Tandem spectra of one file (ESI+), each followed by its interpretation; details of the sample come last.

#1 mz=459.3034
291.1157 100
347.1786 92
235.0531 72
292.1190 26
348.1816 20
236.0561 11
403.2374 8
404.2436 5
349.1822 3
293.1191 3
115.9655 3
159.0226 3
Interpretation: C28H44O3P+; most likely C28H43O3P as [M+H]+. No structure assigned. Likely class: Benzene and substituted derivatives. Estimated probability 0.91. Retention time: 564 s.
Ranked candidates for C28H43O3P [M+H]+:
  bis(2,4-ditert-butylphenyl) hydrogen phosphite, CC(C)(C)c1ccc(OP(O)Oc2ccc(C(C)(C)C)cc2C(C)(C)C)c(C(C)(C)C)c1, p=49%
  bis(3,5-ditert-butylphenyl) hydrogen phosphite, CC(C)(C)c1cc(OP(O)Oc2cc(C(C)(C)C)cc(C(C)(C)C)c2)cc(C(C)(C)C)c1, p=3%
  bis(3,4-ditert-butylphenyl) hydrogen phosphite, CC(C)(C)c1ccc(OP(O)Oc2ccc(C(C)(C)C)c(C(C)(C)C)c2)cc1C(C)(C)C, p=3%
  other, p=45%
Fragment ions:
  m/z 403.2374 C24H36O3P+
  m/z 347.1786 C20H28O3P+
  m/z 291.1157 C16H20O3P+

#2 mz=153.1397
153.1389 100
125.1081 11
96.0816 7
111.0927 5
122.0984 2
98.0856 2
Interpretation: The ion is C9H17N2+. Estimated probability 0.92. Retention time: 727 s.
Fragment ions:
  m/z 153.1389 C9H17N2+ precursor
  m/z 125.1081 C7H13N2+
  m/z 96.0816 C6H10N+

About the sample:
MS platform: impact
Study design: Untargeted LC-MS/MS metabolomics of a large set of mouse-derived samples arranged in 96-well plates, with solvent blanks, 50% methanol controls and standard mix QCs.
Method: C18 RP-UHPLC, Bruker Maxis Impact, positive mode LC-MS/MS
Run type: blank
